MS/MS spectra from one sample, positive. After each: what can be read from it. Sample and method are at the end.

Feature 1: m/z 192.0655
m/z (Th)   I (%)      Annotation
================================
80.0501    10         C5H6N+
81.0341    8          C5H5O+
94.0656    26         C6H8N+ (C4H2O3 lost)
95.0498    5          C6H7O+ (C4H3NO2 lost)
108.0448   22         C6H6NO+ (C4H4O2 lost)
120.0813   5          C8H10N+ (C2O3 lost)
122.0603   49         C7H8NO+ (C3H2O2 lost)
123.0443   6          C7H7O2+ (C3H3NO lost)
132.0445   7          C8H6NO+ (C2H4O2 lost)
146.0603   8          C9H8NO+ (CH2O2 lost)
146.0964   31
150.0550   100        C8H8NO2+ (C2H2O lost)
162.0662   9
168.9400   5
174.0662   5
174.0898   13
174.1051   5
192.0644   18         precursor
Result: Ion formula C10H10NO3+; adduct and structure open. Observed at 328 s.

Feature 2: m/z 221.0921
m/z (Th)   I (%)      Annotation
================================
95.0859    4
96.0449    8          C5H6NO+
107.0495   21         C7H7O+
109.0764   4
110.0604   8          C6H8NO+
120.0446   62         C7H6NO+
134.0601   7          C8H8NO+ (C3H5NO2 lost)
136.0758   7          C8H10NO+ (C3H3NO2 lost)
137.0710   39         C7H9N2O+ (C4H4O2 lost)
138.0551   7          C7H8NO2+ (C4H5NO lost)
147.1168   4
151.0867   7          C8H11N2O+ (C3H2O2 lost)
161.0709   9          C9H9N2O+ (C2H4O2 lost)
162.0549   11         C9H8NO2+ (C2H5NO lost)
179.0815   100        C9H11N2O2+ (C2H2O lost)
203.0809   13         C11H11N2O2+ (H2O lost)
203.1796   5
221.0922   33         precursor
Result: Ion formula C11H13N2O3+; adduct and structure open. Observed at 337 s.

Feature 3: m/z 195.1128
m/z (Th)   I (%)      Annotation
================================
70.0658    53         C4H8N+
72.0815    64         C4H10N+
96.0452    9          C5H6NO+ (C5H9NO lost)
98.0605    29         C5H8NO+ (C5H7NO lost)
100.0765   9          C5H10NO+ (C5H5NO lost)
109.0765   18         C6H9N2+ (C4H6O2 lost)
110.0605   10         C6H8NO+ (C4H7NO lost)
124.0634   12         C6H8N2O+•
124.1125   20         C8H14N+ (C2HNO2 lost)
137.0710   100        C7H9N2O+ (C3H6O lost)
138.0550   29         C7H8NO2+ (C3H7N lost)
141.1389   12
151.0861   14         C8H11N2O+ (C2H4O lost)
155.0813   20         C7H11N2O2+ (C3H4 lost)
161.0717   9          C9H9N2O+ (CH6O lost)
169.1335   25
179.0812   26         C9H11N2O2+ (CH4 lost)
179.1184   33
Result: Ion formula C10H15N2O2+; adduct and structure open. Observed at 317 s.

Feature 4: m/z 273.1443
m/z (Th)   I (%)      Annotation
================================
84.0450    46         C4H6NO+
96.0446    2
98.0605    5          C5H8NO+
112.0758   3
124.0395   3
126.0552   100        C6H8NO2+
153.1021   3
168.0656   63         C8H10NO3+
210.0758   4
Result: Ion formula C12H21N2O5+; adduct and structure open. Observed at 306 s.

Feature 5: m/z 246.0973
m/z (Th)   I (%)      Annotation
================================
70.0658    3
80.0503    3
81.0341    4
84.0450    4
96.0448    4          C5H6NO+
98.0605    20         C5H8NO+
108.0446   4          C6H6NO+
109.0287   6          C6H5O2+
124.0395   15         C6H6NO2+
126.0551   100        C6H8NO2+
140.0704   2
150.0550   4
168.0656   35         C8H10NO3+ (C2H6O3 lost)
182.1008   6
228.0866   8          C10H14NO5+ (H2O lost)
228.1125   3
Result: Ion formula C10H16NO6+; adduct and structure open. Class: Organooxygen compounds. Observed at 311 s.

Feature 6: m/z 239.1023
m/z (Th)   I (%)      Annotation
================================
72.0451    12         C3H6NO+
84.0449    9          C4H6NO+
84.9604    5
96.0449    35         C5H6NO+
110.0604   8          C6H8NO+
114.0553   10         C5H8NO2+
120.0446   39         C7H6NO+
126.0551   12         C6H8NO2+
137.0710   25         C7H9N2O+
138.0550   42         C7H8NO2+
161.0708   5          C9H9N2O+ (C2H6O3 lost)
162.0544   5          C9H8NO2+ (C2H7NO2 lost)
179.0815   100        C9H11N2O2+ (C2H4O2 lost)
180.0654   11         C9H10NO3+ (C2H5NO lost)
197.0919   6          C9H13N2O3+ (C2H2O lost)
203.0814   8          C11H11N2O2+ (2 H2O lost)
221.0921   39         C11H13N2O3+ (H2O lost)
239.1025   9          precursor
Result: Ion formula C11H15N2O4+; adduct and structure open. Observed at 328 s.

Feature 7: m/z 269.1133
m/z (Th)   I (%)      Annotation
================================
80.0501    16         C5H6N+
94.0655    10         C6H8N+
108.0447   19         C6H6NO+
122.0602   43         C7H8NO+
123.0554   7          C6H7N2O+
136.0618   17
137.0648   10
139.0867   8          C7H11N2O+
142.0499   15         C6H8NO3+
149.0710   43         C8H9N2O+
150.0550   100        C8H8NO2+
167.0815   22         C8H11N2O2+
168.0655   55         C8H10NO3+
191.0815   38         C10H11N2O2+ (C2H6O3 lost)
192.0655   64         C10H10NO3+ (C2H7NO2 lost)
209.0920   13         C10H13N2O3+ (C2H4O2 lost)
210.0760   11         C10H12NO4+ (C2H5NO lost)
251.1024   21         C12H15N2O4+ (H2O lost)
Result: Ion formula C12H17N2O5+; adduct and structure open. This ion alone may not settle the call. Observed at 323 s.

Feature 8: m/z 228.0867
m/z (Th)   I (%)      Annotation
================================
80.0501    3
81.0341    4          C5H5O+
84.0450    2
96.0448    3
98.0605    21         C5H8NO+
108.0448   3
109.0287   4
114.0552   2
122.0602   4
124.0395   14         C6H6NO2+
126.0551   100        C6H8NO2+
140.0705   2
150.0550   6          C8H8NO2+ (C2H6O3 lost)
168.0655   30         C8H10NO3+ (C2H4O2 lost)
228.0859   4          precursor
Result: Ion formula C10H14NO5+; adduct and structure open. Observed at 322 s.

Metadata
Instrument: Q Exactive
Study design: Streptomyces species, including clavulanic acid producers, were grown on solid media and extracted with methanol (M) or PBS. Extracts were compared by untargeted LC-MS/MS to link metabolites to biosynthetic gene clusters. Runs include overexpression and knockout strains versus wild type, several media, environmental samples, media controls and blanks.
Run details: run type: medium control; extract: methanol; medium: YMS
Project: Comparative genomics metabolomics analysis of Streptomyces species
